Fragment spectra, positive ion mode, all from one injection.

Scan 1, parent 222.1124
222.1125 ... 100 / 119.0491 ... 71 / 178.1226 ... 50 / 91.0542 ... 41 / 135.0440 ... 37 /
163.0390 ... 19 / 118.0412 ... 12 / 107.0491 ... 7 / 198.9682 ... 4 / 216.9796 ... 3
The ion is C12H16NO3+. RT = 0.6 min.
Peaks:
- 91.0542 C7H7+ (C5H9NO3 lost)
- 107.0491 C7H7O+ (C5H9NO2 lost)
- 118.0412 C8H6O+•
- 119.0491 C8H7O+ (C4H9NO2 lost)
- 135.0440 C8H7O2+ (C4H9NO lost)
- 163.0390 C9H7O3+ (C3H9N lost)
- 178.1226 C11H16NO+ (CO2 lost)
- 222.1125 C12H16NO3+ precursor

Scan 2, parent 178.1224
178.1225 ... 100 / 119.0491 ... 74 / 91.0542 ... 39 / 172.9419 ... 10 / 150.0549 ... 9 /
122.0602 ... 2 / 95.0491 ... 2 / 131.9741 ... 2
The ion is C11H16NO+. RT = 0.6 min.
Candidates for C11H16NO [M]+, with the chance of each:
- [(E)-2-(4-hydroxyphenyl)ethenyl]-trimethylazanium, C[N+](C)(C)C=Cc1ccc(O)cc1: 0.12
- trimethyl(phenacyl)azanium, C[N+](C)(C)CC(=O)c1ccccc1: 0.10
- trimethyl-(4-methylbenzoyl)azanium, Cc1ccc(C(=O)[N+](C)(C)C)cc1: 0.06
- (2-formylphenyl)methyl-trimethylazanium, C[N+](C)(C)Cc1ccccc1C=O: 0.05
- other: 0.67
Peaks:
- 91.0542 C7H7+ (C4H9NO lost)
- 119.0491 C8H7O+ (C3H9N lost)
- 178.1225 C11H16NO+ precursor

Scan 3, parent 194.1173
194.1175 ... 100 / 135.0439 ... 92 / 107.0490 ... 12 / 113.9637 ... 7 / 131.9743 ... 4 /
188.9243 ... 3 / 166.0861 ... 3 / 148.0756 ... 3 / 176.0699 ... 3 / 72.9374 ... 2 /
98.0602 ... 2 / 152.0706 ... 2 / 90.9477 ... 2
The ion is C11H16NO2+. RT = 0.6 min.
Peaks:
- 107.0490 C7H7O+ (C4H9NO lost)
- 135.0439 C8H7O2+ (C3H9N lost)
- 194.1175 C11H16NO2+ precursor

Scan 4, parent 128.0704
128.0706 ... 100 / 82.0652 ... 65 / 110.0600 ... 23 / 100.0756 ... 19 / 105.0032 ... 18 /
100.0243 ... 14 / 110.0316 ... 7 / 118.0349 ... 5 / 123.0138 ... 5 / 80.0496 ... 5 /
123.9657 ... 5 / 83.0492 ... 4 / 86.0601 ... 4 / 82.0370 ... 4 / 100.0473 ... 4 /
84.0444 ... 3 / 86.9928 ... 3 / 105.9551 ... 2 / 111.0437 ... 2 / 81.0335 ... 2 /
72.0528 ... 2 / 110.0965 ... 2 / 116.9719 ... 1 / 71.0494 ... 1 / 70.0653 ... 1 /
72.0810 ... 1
The ion is C6H10NO2+. RT = 0.6 min.
Peaks:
- 80.0496 C5H6N+ (CH4O2 lost)
- 82.0652 C5H8N+ (CH2O2 lost)
- 83.0492 C5H7O+ (CH3NO lost)
- 86.0601 C4H8NO+ (C2H2O lost)
- 100.0756 C5H10NO+ (CO lost)
- 110.0600 C6H8NO+ (H2O lost)
- 128.0706 C6H10NO2+ precursor

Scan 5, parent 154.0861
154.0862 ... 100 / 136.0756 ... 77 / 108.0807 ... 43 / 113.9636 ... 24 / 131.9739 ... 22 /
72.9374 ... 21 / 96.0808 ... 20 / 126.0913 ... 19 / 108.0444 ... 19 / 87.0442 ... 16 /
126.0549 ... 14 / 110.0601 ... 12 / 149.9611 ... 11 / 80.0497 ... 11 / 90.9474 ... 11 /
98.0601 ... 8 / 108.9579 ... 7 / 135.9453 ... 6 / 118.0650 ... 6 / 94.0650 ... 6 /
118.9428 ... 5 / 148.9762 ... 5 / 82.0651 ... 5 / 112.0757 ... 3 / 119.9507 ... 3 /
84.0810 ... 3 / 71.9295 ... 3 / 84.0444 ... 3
The ion is C8H12NO2+. RT = 0.7 min.
Peaks:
- 80.0497 C5H6N+ (C3H6O2 lost)
- 82.0651 C5H8N+ (C3H4O2 lost)
- 87.0442 C4H7O2+ (C4H5N lost)
- 94.0650 C6H8N+ (C2H4O2 lost)
- 96.0808 C6H10N+ (C2H2O2 lost)
- 98.0601 C5H8NO+ (C3H4O lost)
- 108.0444 C6H6NO+ (C2H6O lost)
- 108.0807 C7H10N+ (CH2O2 lost)
- 110.0601 C6H8NO+ (C2H4O lost)
- 112.0757 C6H10NO+ (C2H2O lost)
- 118.0650 C8H8N+ (2 H2O lost)
- 126.0549 C6H8NO2+ (C2H4 lost)
- 126.0913 C7H12NO+ (CO lost)
- 136.0756 C8H10NO+ (H2O lost)
- 154.0862 C8H12NO2+ precursor

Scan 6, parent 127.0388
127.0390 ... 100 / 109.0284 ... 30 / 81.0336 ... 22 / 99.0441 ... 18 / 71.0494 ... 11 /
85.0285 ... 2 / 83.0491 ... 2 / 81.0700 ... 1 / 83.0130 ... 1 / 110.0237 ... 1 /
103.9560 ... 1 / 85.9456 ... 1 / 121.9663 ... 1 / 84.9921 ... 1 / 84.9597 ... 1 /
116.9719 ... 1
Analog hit: patulin | O=C1C=C2C(=CCOC2O)O1 | [M+H]+ | delta -27.9949 | -CO. Ion C6H7O3+, neutral C6H6O3. Treat the relationship as a lead only. RT = 0.7 min.
Peaks:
- 71.0494 C4H7O+ (C2O2 lost)
- 81.0336 C5H5O+ (CH2O2 lost)
- 83.0130 C4H3O2+ (C2H4O lost)
- 83.0491 C5H7O+ (CO2 lost)
- 85.0285 C4H5O2+ (C2H2O lost)
- 99.0441 C5H7O2+ (CO lost)
- 109.0284 C6H5O2+ (H2O lost)
- 127.0390 C6H7O3+ precursor

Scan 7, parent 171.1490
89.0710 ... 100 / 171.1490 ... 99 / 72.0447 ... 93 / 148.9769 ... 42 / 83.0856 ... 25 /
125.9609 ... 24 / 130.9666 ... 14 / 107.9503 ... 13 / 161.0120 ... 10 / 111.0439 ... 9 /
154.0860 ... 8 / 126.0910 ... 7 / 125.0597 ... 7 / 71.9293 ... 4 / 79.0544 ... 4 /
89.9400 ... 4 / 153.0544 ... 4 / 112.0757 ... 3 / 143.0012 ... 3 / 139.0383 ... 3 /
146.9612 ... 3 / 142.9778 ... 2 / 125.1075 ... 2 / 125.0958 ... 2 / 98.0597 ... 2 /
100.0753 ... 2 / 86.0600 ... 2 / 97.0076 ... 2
C9H19N2O+; most likely C9H18N2O as [M+H]+. No structure assigned. RT = 0.7 min.
Candidates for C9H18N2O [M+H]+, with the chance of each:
- 3-Cyclohexyl-1,1-dimethylurea, CN(C)C(=O)NC1CCCCC1: 0.27
- other: 0.73
Peaks:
- 72.0447 C3H6NO+ (C6H13N lost)
- 83.0856 C6H11+ (C3H8N2O lost)
- 89.0710 C3H9N2O+ (C6H10 lost)
- 126.0910 C7H12NO+ (C2H7N lost)
- 171.1490 C9H19N2O+ precursor

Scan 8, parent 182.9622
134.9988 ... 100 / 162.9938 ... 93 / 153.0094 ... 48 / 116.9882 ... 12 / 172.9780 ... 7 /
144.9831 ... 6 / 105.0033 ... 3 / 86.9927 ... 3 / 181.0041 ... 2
Unassigned. RT = 0.8 min

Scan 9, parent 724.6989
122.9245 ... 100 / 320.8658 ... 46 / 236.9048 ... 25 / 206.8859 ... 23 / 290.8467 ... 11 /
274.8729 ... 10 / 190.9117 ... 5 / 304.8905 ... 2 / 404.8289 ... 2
Unknown. RT = 1.0 min

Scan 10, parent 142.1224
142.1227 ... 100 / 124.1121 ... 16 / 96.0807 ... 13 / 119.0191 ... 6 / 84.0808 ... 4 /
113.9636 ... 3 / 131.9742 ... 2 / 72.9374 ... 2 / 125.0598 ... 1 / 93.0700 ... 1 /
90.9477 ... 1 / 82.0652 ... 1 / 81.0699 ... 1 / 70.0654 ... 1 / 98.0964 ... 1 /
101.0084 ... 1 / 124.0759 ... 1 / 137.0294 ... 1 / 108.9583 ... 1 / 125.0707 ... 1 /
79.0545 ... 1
C8H16NO+; most likely C8H15NO as [M+H]+. No structure assigned. RT = 1.1 min.
Candidates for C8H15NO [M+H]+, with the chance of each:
- Tropine, CN1C2CCC1CC(O)C2: 0.38
- 8-methyl-8-azabicyclo[3.2.1]octan-2-ol, CN1C2CCC(O)C1CC2: 0.03
- 1-(1-methylpiperidin-2-yl)ethanone, CC(=O)C1CCCCN1C: 0.03
- other: 0.56
Peaks:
- 70.0654 C4H8N+ (C4H8O lost)
- 81.0699 C6H9+ (C2H7NO lost)
- 82.0652 C5H8N+ (C3H8O lost)
- 84.0808 C5H10N+ (C3H6O lost)
- 93.0700 C7H9+ (CH7NO lost)
- 96.0807 C6H10N+ (C2H6O lost)
- 98.0964 C6H12N+ (C2H4O lost)
- 124.1121 C8H14N+ (H2O lost)
- 142.1227 C8H16NO+ precursor

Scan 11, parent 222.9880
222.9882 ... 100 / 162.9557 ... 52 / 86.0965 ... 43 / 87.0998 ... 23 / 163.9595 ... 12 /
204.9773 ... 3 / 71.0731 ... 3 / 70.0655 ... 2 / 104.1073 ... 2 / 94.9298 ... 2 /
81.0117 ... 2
No confident match or formula. RT = 1.1 min

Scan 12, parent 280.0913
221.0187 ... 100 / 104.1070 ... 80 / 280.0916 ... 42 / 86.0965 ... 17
Best structure, with high confidence: Glycero-3-phosphocholine, C[N+](C)(C)CCOP(=O)([O-])OCC(O)CO (C8H20NO6P, [M+Na]+). Likely class: Glycerophospholipids. RT = 1.1 min.
Candidates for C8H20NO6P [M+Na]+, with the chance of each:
- Glycero-3-phosphocholine, C[N+](C)(C)CCOP(=O)([O-])OCC(O)CO: 0.98
- other: 0.02
Peaks:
- 86.0965 C5H12N+ (C3H8NaO6P lost)
- 104.1070 C5H14NO+ choline
- 221.0187 C5H11NaO6P+ (C3H9N lost)
- 280.0916 C8H20NNaO6P+ precursor

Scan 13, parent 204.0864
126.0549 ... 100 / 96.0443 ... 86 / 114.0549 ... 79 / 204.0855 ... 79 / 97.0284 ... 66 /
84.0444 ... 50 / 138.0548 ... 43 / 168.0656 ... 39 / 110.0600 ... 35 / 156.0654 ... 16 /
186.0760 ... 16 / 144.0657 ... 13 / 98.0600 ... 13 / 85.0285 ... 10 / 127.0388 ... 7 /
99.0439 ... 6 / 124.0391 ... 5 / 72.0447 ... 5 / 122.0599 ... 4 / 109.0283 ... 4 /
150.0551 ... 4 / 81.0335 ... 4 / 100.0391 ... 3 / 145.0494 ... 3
The ion is C8H14NO5+. Likely class: Organooxygen compounds. RT = 1.2 min.
Peaks:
- 72.0447 C3H6NO+ (C5H8O4 lost)
- 84.0444 C4H6NO+ (C4H8O4 lost)
- 85.0285 C4H5O2+ (C4H9NO3 lost)
- 96.0443 C5H6NO+ (C3H8O4 lost)
- 97.0284 C5H5O2+ (C3H9NO3 lost)
- 98.0600 C5H8NO+ (C3H6O4 lost)
- 99.0439 C5H7O2+ (C3H7NO3 lost)
- 109.0283 C6H5O2+ (C2H9NO3 lost)
- 110.0600 C6H8NO+ (C2H6O4 lost)
- 114.0549 C5H8NO2+ (C3H6O3 lost)
- 122.0599 C7H8NO+ (CH6O4 lost)
- 124.0391 C6H6NO2+ (C2H8O3 lost)
- 126.0549 C6H8NO2+ (C2H6O3 lost)
- 127.0388 C6H7O3+ (C2H7NO2 lost)
- 138.0548 C7H8NO2+ (CH6O3 lost)
- 144.0657 C6H10NO3+ (C2H4O2 lost)
- 156.0654 C7H10NO3+ (CH4O2 lost)
- 168.0656 C8H10NO3+ (2 H2O lost)
- 186.0760 C8H12NO4+ (H2O lost)
- 204.0855 C8H14NO5+ precursor

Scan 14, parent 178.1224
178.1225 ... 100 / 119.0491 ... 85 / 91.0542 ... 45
The ion is C11H16NO+. RT = 1.2 min.
Peaks:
- 91.0542 C7H7+ (C4H9NO lost)
- 119.0491 C8H7O+ (C3H9N lost)
- 178.1225 C11H16NO+ precursor

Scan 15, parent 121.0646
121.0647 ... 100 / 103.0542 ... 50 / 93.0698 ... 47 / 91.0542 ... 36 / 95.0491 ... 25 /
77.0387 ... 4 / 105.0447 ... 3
The ion is C8H9O+. RT = 1.2 min.
Peaks:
- 77.0387 C6H5+ (C2H4O lost)
- 91.0542 C7H7+ (CH2O lost)
- 93.0698 C7H9+ (CO lost)
- 95.0491 C6H7O+ (C2H2 lost)
- 103.0542 C8H7+ (H2O lost)
- 121.0647 C8H9O+ precursor

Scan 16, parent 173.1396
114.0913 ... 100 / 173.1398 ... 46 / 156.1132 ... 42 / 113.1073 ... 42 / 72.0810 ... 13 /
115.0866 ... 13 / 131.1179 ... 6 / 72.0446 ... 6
Level 2: Acetylagmatine | C7H16N4O | [M+H]+ | CC(=O)NCCCCN=C(N)N. RT = 1.2 min.
Peaks:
- 113.1073 C6H13N2+ (CH4N2O lost)
- 114.0913 C6H12NO+ (CH5N3 lost)
- 115.0866 C5H11N2O+ (C2H6N2 lost)
- 131.1179 C6H15N2O+ (CH2N2 lost)
- 156.1132 C7H14N3O+ (NH3 lost)
- 173.1398 C7H17N4O+ precursor

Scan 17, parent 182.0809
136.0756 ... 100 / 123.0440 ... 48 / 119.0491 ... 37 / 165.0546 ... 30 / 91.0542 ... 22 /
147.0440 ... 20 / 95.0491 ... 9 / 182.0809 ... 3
Level 2: Tyrosine | C9H11NO3 | [M+H]+ | NC(Cc1ccc(O)cc1)C(=O)O. Class: Organic acids and derivatives > Carboxylic acids and derivatives. RT = 1.2 min.
Peaks:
- 91.0542 C7H7+ (C2H5NO3 lost)
- 95.0491 C6H7O+ (C3H5NO2 lost)
- 119.0491 C8H7O+ (CH5NO2 lost)
- 123.0440 C7H7O2+ (C2H5NO lost)
- 136.0756 C8H10NO+ (CH2O2 lost)
- 147.0440 C9H7O2+ (H2O + NH3 lost)
- 165.0546 C9H9O3+ (NH3 lost)
- 182.0809 C9H12NO3+ precursor

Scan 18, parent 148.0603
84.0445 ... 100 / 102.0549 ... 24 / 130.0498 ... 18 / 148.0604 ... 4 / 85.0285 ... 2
Best structure, with high confidence: glutamic acid, NC(CCC(=O)O)C(=O)O (C5H9NO4, [M+H]+). Likely class: Carboxylic acids and derivatives. RT = 1.3 min.
Candidates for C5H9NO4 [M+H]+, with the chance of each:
- glutamic acid, NC(CCC(=O)O)C(=O)O: 0.94
- other: 0.06
Peaks:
- 84.0445 C4H6NO+ (CH2O2 + H2O lost)
- 102.0549 C4H8NO2+ (CH2O2 lost)
- 130.0498 C5H8NO3+ (H2O lost)
- 148.0604 C5H10NO4+ precursor

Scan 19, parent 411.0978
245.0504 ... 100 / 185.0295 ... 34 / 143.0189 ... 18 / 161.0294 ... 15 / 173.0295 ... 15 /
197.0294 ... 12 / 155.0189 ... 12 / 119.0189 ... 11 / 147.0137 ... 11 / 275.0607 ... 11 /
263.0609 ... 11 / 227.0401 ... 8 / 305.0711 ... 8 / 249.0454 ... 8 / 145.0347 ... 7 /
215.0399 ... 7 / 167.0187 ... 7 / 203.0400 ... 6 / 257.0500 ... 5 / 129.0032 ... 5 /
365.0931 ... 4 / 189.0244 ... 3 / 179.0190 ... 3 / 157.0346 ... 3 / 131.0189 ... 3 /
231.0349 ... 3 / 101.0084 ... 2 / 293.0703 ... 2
Unknown. RT = 1.4 min

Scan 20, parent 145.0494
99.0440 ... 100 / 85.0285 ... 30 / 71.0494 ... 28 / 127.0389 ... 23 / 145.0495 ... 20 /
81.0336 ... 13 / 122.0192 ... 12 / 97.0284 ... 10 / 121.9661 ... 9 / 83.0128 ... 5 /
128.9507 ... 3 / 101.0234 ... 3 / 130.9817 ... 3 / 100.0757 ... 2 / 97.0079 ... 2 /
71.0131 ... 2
The ion is C6H9O4+. RT = 1.4 min.
Peaks:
- 71.0494 C4H7O+ (C2H2O3 lost)
- 81.0336 C5H5O+ (CH2O2 + H2O lost)
- 83.0128 C4H3O2+ (C2H6O2 lost)
- 85.0285 C4H5O2+ (C2H4O2 lost)
- 97.0284 C5H5O2+ (CH4O2 lost)
- 99.0440 C5H7O2+ (CH2O2 lost)
- 127.0389 C6H7O3+ (H2O lost)
- 145.0495 C6H9O4+ precursor

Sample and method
Sample origin: Solanum lycopersicum
Mass spectrometer: Q Exactive
Preparation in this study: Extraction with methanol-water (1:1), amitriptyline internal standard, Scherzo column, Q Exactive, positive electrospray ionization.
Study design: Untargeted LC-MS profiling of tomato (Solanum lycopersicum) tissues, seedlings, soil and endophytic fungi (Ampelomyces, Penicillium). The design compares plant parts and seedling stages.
This injection: method: Scherzo column, positive ESI, Q Exactive; time: 3 days post planting; extract: methanol-water (1:1); material: Seedling
Project: Tomato Endophyte Positive Mode
Tags: Tomato, Endophyte
MassIVE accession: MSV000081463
